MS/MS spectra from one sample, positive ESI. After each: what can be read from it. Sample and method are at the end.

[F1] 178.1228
(91.0544 408) = C7H7+,
(119.0493 761) = C8H7O+,
(150.0552 82),
(178.1229 1000) = C11H16NO+ precursor
Composition C11H16NO+; not identified further. Confidence 1.00. Elutes at 0.5 min.
Chance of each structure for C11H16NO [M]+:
  [(E)-2-(4-hydroxyphenyl)ethenyl]-trimethylazanium, C[N+](C)(C)C=Cc1ccc(O)cc1, p=0.12
  trimethyl(phenacyl)azanium, C[N+](C)(C)CC(=O)c1ccccc1, p=0.10
  trimethyl-(4-methylbenzoyl)azanium, Cc1ccc(C(=O)[N+](C)(C)C)cc1, p=0.06
  (2-formylphenyl)methyl-trimethylazanium, C[N+](C)(C)Cc1ccccc1C=O, p=0.05
  none of these, p=0.67

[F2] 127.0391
(71.0495 101) = C4H7O+,
(81.0337 189) = C5H5O+,
(85.0285 19) = C4H5O2+,
(99.0442 128) = C5H7O2+,
(103.9562 21),
(109.0286 281) = C6H5O2+,
(110.0239 29),
(116.9722 20),
(118.9432 15),
(121.9666 22),
(127.0392 1000) = C6H7O3+ precursor
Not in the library, but it fragments like patulin (O=C1C=C2C(=CCOC2O)O1) offset by -27.9949 = -CO. Formula C6H6O3, [M+H]+. The link is tentative. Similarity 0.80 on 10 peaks. Elutes at 0.5 min.

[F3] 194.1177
(107.0491 122) = C7H7O+,
(135.0442 1000) = C8H7O2+,
(148.0759 44) = C9H10NO+,
(184.9563 82),
(188.9244 68),
(194.1177 998) = C11H16NO2+ precursor
Composition C11H16NO2+; not identified further. Confidence 0.99. Elutes at 0.6 min.

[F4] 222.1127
(91.0543 414) = C7H7+,
(107.0492 71) = C7H7O+,
(118.0415 92) = C8H6O+•,
(119.0492 707) = C8H7O+,
(121.0645 71) = C8H9O+,
(135.0442 255) = C8H7O2+,
(163.0391 263) = C9H7O3+,
(178.1230 461) = C11H16NO+,
(198.9687 67),
(222.1127 1000) = C12H16NO3+ precursor
Composition C12H16NO3+; not identified further. Confidence 1.00. Elutes at 0.6 min.

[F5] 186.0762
(84.0446 427) = C4H6NO+,
(84.9598 205),
(85.0286 562),
(96.0444 54),
(98.0602 263) = C5H8NO+,
(112.0760 125),
(113.9640 40),
(114.0551 840) = C5H8NO2+,
(124.0399 95),
(126.0551 1000) = C6H8NO2+,
(127.0392 49),
(138.0553 133),
(140.0707 325) = C7H10NO2+,
(144.0660 306) = C6H10NO3+,
(168.0655 147) = C8H10NO3+,
(186.0761 503) = C8H12NO4+ precursor
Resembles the [M+H]+ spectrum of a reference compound (CC(=O)OCC(NC(C)C(=O)O)C(=O)O, m/z 220.0816); the precursor differs by -H2O2. So [M+H]+ of C8H11NO4. The link is tentative. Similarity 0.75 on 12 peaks. Elutes at 0.7 min.

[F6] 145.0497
(71.0495 254) = C4H7O+,
(81.0337 99) = C5H5O+,
(85.0286 83) = C4H5O2+,
(97.0078 69),
(99.0442 1000) = C5H7O2+,
(121.9663 207),
(122.0194 408),
(127.0391 215) = C6H7O3+,
(145.0498 160) = C6H9O4+ precursor
Composition C6H9O4+; not identified further. Confidence 1.00. Elutes at 0.7 min.

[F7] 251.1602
(70.0655 66) = C4H8N+,
(72.0811 1000) = C4H10N+,
(84.0810 100) = C5H10N+,
(89.1075 40) = C4H13N2+,
(154.0865 45) = C8H12NO2+,
(198.1127 344) = C10H16NO3+,
(215.1394 186) = C10H19N2O3+,
(216.1235 399) = C10H18NO4+,
(233.1500 152) = C10H21N2O4+,
(234.1339 71) = C10H20NO5+,
(251.1603 504) = C10H23N2O5+ precursor
Ion C10H23N2O5+, likely [M+H]+ of C10H22N2O5; structure open. Class: Organooxygen compounds. Confidence 1.00. Elutes at 0.8 min.
Chance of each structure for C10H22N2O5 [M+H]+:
  NCCCCNCC(=O)C(O)C(O)C(O)CO (in silico), p=0.05
  NCCCCNC1C(O)OC(CO)C(O)C1O (in silico), p=0.04
  NCCCCNCC1(O)OC(CO)C(O)C1O (in silico), p=0.04
  NCCCCNC(C=O)C(O)C(O)C(O)CO (in silico), p=0.03
  none of these, p=0.84

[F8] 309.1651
(81.0338 122) = C5H5O+,
(82.0654 117) = C5H8N+,
(84.0810 1000) = C5H10N+,
(96.0444 63) = C5H6NO+,
(110.0602 114) = C6H8NO+,
(111.0442 48) = C6H7O2+,
(128.0707 626) = C6H10NO2+,
(130.0864 304) = C6H12NO2+,
(147.1131 78) = C6H15N2O2+,
(180.1025 41) = C10H14NO2+,
(225.1238 637) = C11H17N2O3+,
(255.1340 48) = C12H19N2O4+,
(273.1444 409) = C12H21N2O5+,
(291.1548 219) = C12H23N2O6+,
(309.1653 314) = C12H25N2O7+ precursor
[M+H]+ of fructosyl-lysine (C12H24N2O7); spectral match. NC(CCCCNCC(=O)C(O)C(O)C(O)CO)C(=O)O. Elutes at 0.9 min.

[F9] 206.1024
(70.0655 103) = C4H8N+,
(72.0446 59) = C3H6NO+,
(74.0604 678) = C3H8NO+,
(81.0337 61) = C5H5O+,
(84.0448 83) = C4H6NO+,
(85.0286 88) = C4H5O2+,
(86.0602 1000) = C4H8NO+,
(97.0286 441) = C5H5O2+,
(98.0602 213) = C5H8NO+,
(99.0441 43) = C5H7O2+,
(100.0758 86) = C5H10NO+,
(103.0391 122) = C4H7O3+,
(110.0714 87),
(116.0708 43) = C5H10NO2+,
(122.9247 902),
(126.0550 188) = C6H8NO2+,
(127.0392 92) = C6H7O3+,
(128.0708 226) = C6H10NO2+,
(140.0708 157) = C7H10NO2+,
(142.0871 60) = C7H12NO2+,
(143.0581 48),
(152.0704 58) = C8H10NO2+,
(158.0814 371) = C7H12NO3+,
(170.0813 158) = C8H12NO3+,
(188.0919 833) = C8H14NO4+,
(206.1027 933) = C8H16NO5+ precursor
Composition C8H16NO5+; not identified further. Confidence 1.00. Elutes at 1.0 min.

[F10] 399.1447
(74.0603 44),
(97.0285 676) = C5H5O2+,
(102.0551 330) = C4H8NO2+,
(136.0620 838) = C5H6N5+ protonated adenine,
(250.0936 1000) = C10H12N5O3+,
(298.0966 165) = C11H16N5O3S+
S-adenosyl-L-methionine, C15H22N6O5S, [M+H]+, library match (level 2). SMILES [S+](C)(CCC(N)C(=O)[O-])CC1OC(n2cnc3c(N)ncnc32)C(O)C1O. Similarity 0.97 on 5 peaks. Elutes at 1.0 min.

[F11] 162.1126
(85.0286 128) = C4H5O2+,
(102.0915 112) = C5H12NO+,
(103.0391 414) = C4H7O3+,
(162.1127 1000) = C7H16NO3+ precursor
Composition C7H16NO3+; not identified further. Confidence 1.00. Elutes at 1.0 min.

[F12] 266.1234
(86.0602 144) = C4H8NO+,
(87.0442 191),
(97.0286 132) = C5H5O2+,
(98.0602 291) = C5H8NO+,
(104.0707 53) = C4H10NO2+,
(116.0707 111) = C5H10NO2+,
(128.0708 65) = C6H10NO2+,
(164.0709 45) = C9H10NO2+,
(182.0814 144) = C9H12NO3+,
(194.0815 53) = C10H12NO3+,
(212.0920 46) = C10H14NO4+,
(230.1026 251) = C10H16NO5+,
(248.1130 1000) = C10H18NO6+,
(266.1233 133) = C10H20NO7+ precursor
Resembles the [M+H]+ spectrum of a known compound (O=CC(NCC(O)CO)C(O)C(O)C(O)CO, m/z 254.1234); the precursor differs by +C. So [M+H]+ of C10H19NO7. The formula is firmer than the structure. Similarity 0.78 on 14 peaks. Elutes at 1.0 min.

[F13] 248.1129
(70.0655 78) = C4H8N+,
(74.0605 64) = C3H8NO+,
(84.0446 64) = C4H6NO+,
(84.0809 35) = C5H10N+,
(85.0286 24) = C4H5O2+,
(86.0603 225) = C4H8NO+,
(87.0442 392) = C4H7O2+,
(96.0448 50) = C5H6NO+,
(97.0286 240) = C5H5O2+,
(98.0602 505) = C5H8NO+,
(104.0708 71) = C4H10NO2+,
(110.0602 25) = C6H8NO+,
(116.0708 166) = C5H10NO2+,
(126.0550 30) = C6H8NO2+,
(127.0393 48) = C6H7O3+,
(128.0708 102) = C6H10NO2+,
(130.0505 45) = C5H8NO3+,
(144.0654 45) = C6H10NO3+,
(147.0769 58),
(164.0711 80) = C9H10NO2+,
(182.0816 246) = C9H12NO3+,
(194.0817 67) = C10H12NO3+,
(212.0923 72) = C10H14NO4+,
(230.1025 412) = C10H16NO5+,
(248.1130 1000) = C10H18NO6+ precursor
Composition C10H18NO6+; not identified further. Confidence 1.00. Elutes at 1.0 min.

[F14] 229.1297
(70.0655 1000) = C4H8N+,
(86.0715 56) = C3H8N3+,
(114.0664 689) = C4H8N3O+,
(116.0708 432) = C5H10NO2+,
(166.0978 274) = C8H12N3O+,
(184.1085 79) = C8H14N3O2+,
(212.1033 63) = C9H14N3O3+,
(229.1300 514) = C9H17N4O3+ precursor
Level 2: N(delta)-(5-Methyl-4-oxo-2-imidazolin-2-yl)ornithine | C9H16N4O3 | [M+H]+ | CC1N=C(NCCCC(N)C(=O)O)NC1=O Alternative with the same formula: Cc1[nH]c(NCCCC(N)C(=O)O)nc1O. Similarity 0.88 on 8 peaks. Elutes at 1.0 min.

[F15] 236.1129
(72.0447 43) = C3H6NO+,
(86.0602 230) = C4H8NO+,
(87.0442 328),
(97.0285 220) = C5H5O2+,
(98.0602 196) = C5H8NO+,
(104.0707 47),
(114.0552 73) = C5H8NO2+,
(128.0706 58) = C6H10NO2+,
(132.0658 45),
(140.0707 61) = C7H10NO2+,
(149.0115 130),
(162.0431 43),
(164.0708 121) = C9H10NO2+,
(165.1026 43),
(182.0814 279) = C9H12NO3+,
(200.0919 339) = C9H14NO4+,
(218.1027 1000) = C9H16NO5+,
(236.1131 202) = C9H18NO6+ precursor
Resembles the [M+H]+ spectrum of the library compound (CC(CO)NC(C=O)C(O)C(O)C(O)CO, m/z 238.1285); the precursor differs by -H2. That gives C9H17NO6 ([M+H]+). The link is tentative. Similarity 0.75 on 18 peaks. Elutes at 1.0 min.

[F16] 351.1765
(82.0653 222) = C5H8N+,
(83.0493 87) = C5H7O+,
(84.0809 845) = C5H10N+,
(95.0493 72) = C6H7O+,
(110.0602 1000) = C6H8NO+,
(128.0707 592) = C6H10NO2+,
(130.0864 243) = C6H12NO2+,
(147.1128 66) = C6H15N2O2+,
(153.0549 44) = C8H9O3+,
(225.1236 47) = C11H17N2O3+,
(297.1438 149) = C14H21N2O5+,
(315.1183 119),
(315.1549 203) = C14H23N2O6+,
(333.1660 54) = C14H25N2O7+,
(351.1768 211) = C14H27N2O8+ precursor
Ion C14H27N2O8+, likely [M+H]+ of C14H26N2O8; structure open. Confidence 0.96. Elutes at 1.0 min.

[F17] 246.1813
(70.0655 60) = C4H8N+,
(84.0810 1000) = C5H10N+,
(129.1023 148) = C6H13N2O+,
(130.0864 43) = C6H12NO2+,
(147.1129 96) = C6H15N2O2+,
(182.0637 98),
(228.0692 87),
(229.1547 107) = C11H21N2O3+,
(246.1806 196) = C11H24N3O3+ precursor
Ion C11H24N3O3+, likely [M+H]+ of C11H23N3O3; structure open. Confidence 0.97. Elutes at 1.0 min.
Chance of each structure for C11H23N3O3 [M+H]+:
  Lysylvaline, CC(C)C(NC(=O)C(N)CCCCN)C(=O)O, p=0.30
  Valyllysine, CC(C)C(N)C(=O)NC(CCCCN)C(=O)O, p=0.05
  none of these, p=0.65

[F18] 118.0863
(72.0811 43) = C4H10N+,
(82.0654 45) = C5H8N+,
(83.0494 192) = C5H7O+,
(100.0758 276) = C5H10NO+,
(101.0598 1000) = C5H9O2+,
(118.0864 256) = C5H12NO2+ precursor
Composition C5H12NO2+; not identified further. Confidence 1.00. Elutes at 1.0 min.

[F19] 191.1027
(74.0240 94) = C2H4NO2+,
(74.0604 1000) = C3H8NO+,
(84.0446 73) = C4H6NO+,
(84.0809 47) = C5H10N+,
(88.0395 166) = C3H6NO2+,
(90.0551 58) = C3H8NO2+,
(116.0344 96) = C4H6NO3+,
(134.0449 342) = C4H8NO4+,
(191.1023 42) = C7H15N2O4+ precursor
Ion C7H15N2O4+, likely [M+H]+ of C7H14N2O4; structure open. Confidence 0.95. Elutes at 1.0 min.
Chance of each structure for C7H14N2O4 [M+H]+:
  H-thr-ala-oh, CC(NC(=O)C(N)C(C)O)C(=O)O, p=0.41
  alanyl-threonine, CC(N)C(=O)NC(C(=O)O)C(C)O, p=0.08
  none of these, p=0.51

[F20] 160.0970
(74.0603 74) = C3H8NO+,
(82.0653 130) = C5H8N+,
(86.0602 48) = C4H8NO+,
(87.0442 261) = C4H7O2+,
(96.0445 123) = C5H6NO+,
(96.0809 120) = C6H10N+,
(98.0601 128) = C5H8NO+,
(100.0758 155) = C5H10NO+,
(114.0551 69) = C5H8NO2+,
(114.0915 534) = C6H12NO+,
(116.0707 114) = C5H10NO2+,
(124.0758 105) = C7H10NO+,
(142.0865 1000) = C7H12NO2+,
(160.0971 475) = C7H14NO3+ precursor
Ion C7H14NO3+, likely [M+H]+ of C7H13NO3; structure open. Confidence 0.92. Elutes at 1.1 min.

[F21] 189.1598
(70.0655 46) = C4H8N+,
(84.0810 1000) = C5H10N+,
(86.0602 272) = C4H8NO+,
(129.1024 259) = C6H13N2O+,
(130.0864 462) = C6H12NO2+,
(132.0656 58),
(189.1599 147) = C9H21N2O2+ precursor
Composition C9H21N2O2+; not identified further. Class: Carboxylic acids and derivatives. Confidence 1.00. Elutes at 1.1 min.

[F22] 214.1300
(85.0399 62) = C3H5N2O+,
(98.0602 111) = C5H8NO+,
(127.0868 298) = C6H11N2O+,
(154.0977 57) = C7H12N3O+,
(155.0817 1000) = C7H11N2O2+,
(197.1036 131) = C8H13N4O2+,
(214.1302 579) = C8H16N5O2+ precursor
Ion C8H16N5O2+, likely [M+H]+ of C8H15N5O2; structure open. Confidence 1.00. Elutes at 1.1 min.
Chance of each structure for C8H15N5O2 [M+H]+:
  2-[3-[(2S)-3,6-dioxopiperazin-2-yl]propyl]guanidine, NC(N)=NCCCC1NC(=O)CNC1=O, p=0.46
  none of these, p=0.54

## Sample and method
Source: Penicillium
Acquired on: Q Exactive
Method: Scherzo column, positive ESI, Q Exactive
Extract: methanol-water (1:1)
Material: fungal Mycelia
Time: 1 week
Project: Tomato Endophyte Positive Mode
Accession: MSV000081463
